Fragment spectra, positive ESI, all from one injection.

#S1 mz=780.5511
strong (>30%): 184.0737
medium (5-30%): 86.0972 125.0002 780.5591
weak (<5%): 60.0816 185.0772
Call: Fragments: 125.0002 C2H6O4P+, 86.0972 C5H12N+. [M+H]+ of PC 36:5, C44H78NO8P (rule-based lipid annotation). Retention time: 10.4 min.

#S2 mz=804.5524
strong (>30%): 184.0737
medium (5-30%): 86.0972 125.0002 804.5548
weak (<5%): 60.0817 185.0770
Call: phosphatidylcholine; PC 38:7; C46H78NO8P; [M+H]+. Only the total of carbons and double bonds is known. Retention time: 10.4 min.

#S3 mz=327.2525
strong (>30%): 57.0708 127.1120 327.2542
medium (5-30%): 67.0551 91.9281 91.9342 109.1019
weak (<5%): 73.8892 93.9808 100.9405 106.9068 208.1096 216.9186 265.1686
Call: Composition C19H35O4+; not identified further. May be an in-source fragment. Estimated probability 0.99. Retention time: 10.7 min.

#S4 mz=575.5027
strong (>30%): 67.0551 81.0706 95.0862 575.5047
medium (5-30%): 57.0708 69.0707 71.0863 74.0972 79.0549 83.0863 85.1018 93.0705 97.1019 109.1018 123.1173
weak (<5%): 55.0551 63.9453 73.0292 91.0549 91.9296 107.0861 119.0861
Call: Ion C37H67O4+, likely [M+H-H2O]+ of C37H68O5; structure open. Class: Glycerolipids. Estimated probability 0.92. Retention time: 10.4 min.

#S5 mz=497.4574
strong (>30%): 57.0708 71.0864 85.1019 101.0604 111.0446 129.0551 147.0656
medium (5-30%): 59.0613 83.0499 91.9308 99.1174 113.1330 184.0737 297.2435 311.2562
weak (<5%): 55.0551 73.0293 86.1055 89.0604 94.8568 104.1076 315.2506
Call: Composition C31H61O4+; not identified further. Class: Fatty Acyls. Estimated probability 0.99. Retention time: 10.6 min.

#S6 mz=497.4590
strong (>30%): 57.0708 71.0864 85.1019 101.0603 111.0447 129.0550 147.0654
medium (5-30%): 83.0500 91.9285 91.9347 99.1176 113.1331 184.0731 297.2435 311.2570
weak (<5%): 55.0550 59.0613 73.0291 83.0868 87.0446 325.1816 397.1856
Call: Main product ions: 71.0864 C5H11+, 57.0708 C4H9+. Composition C31H61O4+; not identified further. Class: Fatty Acyls. Estimated probability 0.99. Retention time: 10.4 min.

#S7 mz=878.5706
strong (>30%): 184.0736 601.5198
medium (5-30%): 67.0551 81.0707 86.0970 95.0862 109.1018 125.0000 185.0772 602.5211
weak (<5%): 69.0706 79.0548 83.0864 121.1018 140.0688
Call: Composition C50H82NNaO8P+; not identified further. Class: Glycerophospholipids. This ion alone may not settle the call. Estimated probability 0.91. Retention time: 10.7 min.

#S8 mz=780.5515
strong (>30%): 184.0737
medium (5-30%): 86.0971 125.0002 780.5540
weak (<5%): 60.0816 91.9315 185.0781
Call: Lipid: PC 36:5 (C44H78NO8P, [M+H]+). Only the total of carbons and double bonds is known. Retention time: 10.5 min.

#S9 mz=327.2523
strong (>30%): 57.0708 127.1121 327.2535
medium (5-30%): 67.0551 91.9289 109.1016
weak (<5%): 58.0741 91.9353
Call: Assigned ions: 127.1121 C8H15O+, 109.1016 C8H13+, 67.0551 C5H7+, 57.0708 C4H9+. Composition C19H35O4+; not identified further. May be an in-source fragment. Estimated probability 0.99. Retention time: 10.4 min.

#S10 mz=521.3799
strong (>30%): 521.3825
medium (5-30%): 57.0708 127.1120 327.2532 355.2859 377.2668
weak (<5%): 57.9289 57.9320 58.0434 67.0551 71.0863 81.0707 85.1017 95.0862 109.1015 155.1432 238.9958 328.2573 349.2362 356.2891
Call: Fragment formulas: 377.2668 C21H38NaO4+, 349.2362 C19H34NaO4+, 155.1432 C10H19O+, 127.1120 C8H15O+, 95.0862 C7H11+, 57.0708 C4H9+. Ion C29H54NaO6+, likely [M+Na]+ of C29H54O6; structure open. Class: Glycerolipids. Estimated probability 0.99. Retention time: 10.6 min.

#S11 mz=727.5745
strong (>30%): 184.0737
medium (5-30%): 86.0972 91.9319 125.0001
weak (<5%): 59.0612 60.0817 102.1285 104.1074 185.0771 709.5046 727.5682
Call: SM 36:3;O2, C41H79N2O6P, [M+H]+; sphingomyelin by its class-specific fragments. Sum composition; the individual chains are not resolved. Retention time: 10.6 min.

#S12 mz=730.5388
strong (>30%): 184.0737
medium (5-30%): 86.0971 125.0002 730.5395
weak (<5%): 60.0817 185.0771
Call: Fragment formulas: 125.0002 C2H6O4P+, 86.0971 C5H12N+. [M+H]+ of PC 32:2, C40H76NO8P (rule-based lipid annotation). Only the total of carbons and double bonds is known. Retention time: 10.7 min.

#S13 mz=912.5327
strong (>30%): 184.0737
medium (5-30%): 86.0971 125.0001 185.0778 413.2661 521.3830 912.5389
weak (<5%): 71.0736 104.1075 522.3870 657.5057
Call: Unassigned. Retention time: 10.4 min.

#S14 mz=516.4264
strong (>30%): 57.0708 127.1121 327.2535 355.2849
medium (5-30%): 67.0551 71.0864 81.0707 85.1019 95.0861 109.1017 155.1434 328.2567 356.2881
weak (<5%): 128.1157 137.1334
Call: Fragments: 355.2849 C21H39O4+, 327.2535 C19H35O4+. Ion C29H58NO6+, likely [M+NH4]+ of C29H54O6; structure open. Class: Glycerolipids. Estimated probability 0.98. Retention time: 10.6 min.

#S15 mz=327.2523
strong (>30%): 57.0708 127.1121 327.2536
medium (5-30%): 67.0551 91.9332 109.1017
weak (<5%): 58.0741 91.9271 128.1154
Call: Composition C19H35O4+; not identified further. May be an in-source fragment. Estimated probability 0.99. Retention time: 10.5 min.

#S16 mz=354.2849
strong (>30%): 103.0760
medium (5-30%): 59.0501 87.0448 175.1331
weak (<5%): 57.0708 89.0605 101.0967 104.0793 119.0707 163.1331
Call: Ion C17H40NO6+, likely [M+NH4]+ of C17H36O6; structure open. Class: Organooxygen compounds. Estimated probability 0.95. Retention time: 10.6 min.
Ranked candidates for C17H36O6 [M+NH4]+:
CCCCOCCOCCOCOCCOCCOCCCC 0.42
not listed 0.58

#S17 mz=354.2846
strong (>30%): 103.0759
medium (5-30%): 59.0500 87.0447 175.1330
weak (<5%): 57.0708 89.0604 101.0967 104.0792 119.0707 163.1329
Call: Ion C17H40NO6+, likely [M+NH4]+ of C17H36O6; structure open. Class: Organooxygen compounds. Estimated probability 0.95. Retention time: 10.3 min.
Ranked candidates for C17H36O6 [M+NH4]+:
CCCCOCCOCCOCOCCOCCOCCCC 0.42
not listed 0.58

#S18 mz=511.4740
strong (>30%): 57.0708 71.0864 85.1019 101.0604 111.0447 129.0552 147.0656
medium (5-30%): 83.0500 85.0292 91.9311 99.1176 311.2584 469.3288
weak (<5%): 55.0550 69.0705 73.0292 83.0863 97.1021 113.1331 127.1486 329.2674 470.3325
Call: Composition C32H63O4+; not identified further. Class: Fatty Acyls. Estimated probability 0.99. Retention time: 10.5 min.

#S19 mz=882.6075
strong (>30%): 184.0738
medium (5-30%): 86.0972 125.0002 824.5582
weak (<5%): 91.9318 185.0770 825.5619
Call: Ion C52H85NO8P+, likely [M+H]+ of C52H84NO8P; structure open. Class: Glycerophospholipids. Estimated probability 0.97. Retention time: 10.6 min.

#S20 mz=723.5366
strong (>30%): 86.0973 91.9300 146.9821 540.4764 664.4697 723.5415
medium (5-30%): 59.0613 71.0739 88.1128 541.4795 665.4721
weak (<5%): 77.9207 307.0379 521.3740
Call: Assigned ions: 664.4697 C36H68NNaO6P+, 146.9821 C2H5NaO4P+, 86.0973 C5H12N+. [M+Na]+ of SM 34:2;O2, C39H77N2O6P. Estimated probability 0.98. Retention time: 10.6 min.

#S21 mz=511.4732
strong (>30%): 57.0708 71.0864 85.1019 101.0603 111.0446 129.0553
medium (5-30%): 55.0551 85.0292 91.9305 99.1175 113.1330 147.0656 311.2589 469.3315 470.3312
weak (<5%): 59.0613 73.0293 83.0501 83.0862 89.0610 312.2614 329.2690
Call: Main product ions: 71.0864 C5H11+, 57.0708 C4H9+. Composition C32H63O4+; not identified further. Class: Fatty Acyls. Estimated probability 0.99. Retention time: 10.4 min.

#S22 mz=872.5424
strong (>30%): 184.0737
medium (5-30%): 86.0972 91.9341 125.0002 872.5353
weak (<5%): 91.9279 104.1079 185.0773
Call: Composition C47H80NNaO10P+; not identified further. This ion alone may not settle the call. Estimated probability 0.95. Retention time: 10.5 min.

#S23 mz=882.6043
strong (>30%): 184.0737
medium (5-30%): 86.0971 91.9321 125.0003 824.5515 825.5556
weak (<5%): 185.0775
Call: Level 3: PC 44:10 | C52H84NO8P | [M+H]+. Only the total of carbons and double bonds is known. Retention time: 10.5 min.

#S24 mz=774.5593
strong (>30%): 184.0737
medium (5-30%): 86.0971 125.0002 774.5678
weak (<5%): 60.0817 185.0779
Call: Fragment formulas: 125.0002 C2H6O4P+, 86.0971 C5H12N+. Composition C42H81NO9P+; not identified further. Class: Glycerophospholipids. Estimated probability 0.95. Retention time: 10.5 min.

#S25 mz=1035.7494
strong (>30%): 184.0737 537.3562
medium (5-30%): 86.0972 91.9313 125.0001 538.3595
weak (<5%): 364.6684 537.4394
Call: Unassigned. Retention time: 10.4 min.

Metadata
Source: Homo sapiens
Instrument: Q-Exactive
Preparation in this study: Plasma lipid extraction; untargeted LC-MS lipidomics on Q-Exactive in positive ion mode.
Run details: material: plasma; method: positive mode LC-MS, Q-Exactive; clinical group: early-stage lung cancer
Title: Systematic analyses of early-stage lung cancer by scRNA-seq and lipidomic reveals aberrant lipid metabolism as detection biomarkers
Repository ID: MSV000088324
